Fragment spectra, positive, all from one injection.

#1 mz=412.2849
206.1540 (100) C13H20NO+
412.2845 (23) C26H38NO3+ precursor
162.1281 (13) C11H16N+
206.1318 (5)
303.3340 (4)
188.1430 (4)
394.2725 (3)
105.0703 (3)
225.9476 (3)
227.7786 (2)
Composition C26H38NO3+; not identified further. Eluted at 345 s.

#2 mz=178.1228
178.1226 (100) C11H16NO+ precursor
133.0649 (54) C9H9O+ loss of C2H7N
105.0702 (30) C8H9+ loss of C3H7NO
88.0222 (24)
135.0807 (21) C9H11O+ loss of C2H5N
151.0760 (17)
160.0839 (10)
119.0860 (6) C9H11+ loss of C2H5NO
119.0495 (6) C8H7O+ loss of C3H9N
58.0658 (6) C3H8N+
Composition C11H16NO+; not identified further. Eluted at 345 s.

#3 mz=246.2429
246.2428 (100) C14H32NO2+ precursor
88.0760 (11)
106.0864 (11)
228.2322 (7) C14H30NO+ loss of H2O
102.0918 (6)
70.0657 (6)
220.8423 (5)
170.9888 (3)
106.0642 (3)
57.0707 (3) C4H9+
Composition C14H32NO2+; not identified further. Eluted at 346 s.

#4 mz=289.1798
109.0652 (100) C7H9O+
137.0597 (39) C8H9O2+
179.1068 (33) C11H15O2+
109.1014 (26) C8H13+
119.0860 (25) C9H11+
95.0498 (19) C6H7O+
137.0963 (18) C9H13O+
289.1806 (17) C18H25O3+ precursor
233.1170 (16) C14H17O3+ loss of C4H8
151.0758 (14) C9H11O2+
Composition C18H25O3+; not identified further. Eluted at 364 s.

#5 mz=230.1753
212.1647 (100) C12H22NO2+ loss of H2O
184.1696 (33) C11H22NO+ loss of CH2O2
72.0450 (25) C3H6NO+
171.0554 (18)
121.1017 (15) C9H13+
221.9139 (12)
114.0909 (8) C6H12NO+
Likely formula C12H23NO3 ([M+H]+, ion C12H24NO3+). Eluted at 338 s.
Structure candidates for C12H23NO3 [M+H]+, most likely first: 20% 10-(dimethylamino)-10-oxodecanoic acid, CN(C)C(=O)CCCCCCCCC(=O)O (in silico); 80% none of these

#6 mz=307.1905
109.1015 (100) C8H13+
109.0652 (17) C7H9O+
137.0599 (13) C8H9O2+
151.0751 (7) C9H11O2+
67.0548 (6) C5H7+
127.1118 (4) C8H15O+
137.0958 (4) C9H13O+
307.1888 (3) C18H27O4+ precursor
95.0493 (3)
222.9245 (3)
Composition C18H27O4+; not identified further. Eluted at 364 s.

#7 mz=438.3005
222.1490 (100) C13H20NO2+
438.3000 (61) C28H40NO3+ precursor
171.1169 (41) C13H15+
145.1013 (28) C11H13+
105.0704 (18) C8H9+
157.1013 (17) C12H13+
176.1193 (15) C12H16O+•
204.1389 (15) C13H18NO+
143.0854 (14) C11H11+
71.0497 (14) C4H7O+
Composition C28H40NO3+; not identified further. Eluted at 378 s.

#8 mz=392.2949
392.2949 (100) C27H38NO+ precursor
188.1432 (55) C13H18N+
216.8021 (21)
79.0548 (20) C6H7+
91.0546 (15) C7H7+
93.0702 (15) C7H9+
146.0965 (14) C10H12N+
161.1204 (11) C11H15N+•
131.0858 (11) C10H11+
105.0701 (11) C8H9+
Composition C27H38NO+; not identified further. Eluted at 371 s.

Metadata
Sample origin: Saccharina latissima
Mass spectrometer: Q Exactive HF
Preparation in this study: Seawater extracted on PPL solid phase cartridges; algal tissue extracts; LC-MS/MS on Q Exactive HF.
This injection: setting: kelp forest site 1; material: algal tissue extract
Dataset: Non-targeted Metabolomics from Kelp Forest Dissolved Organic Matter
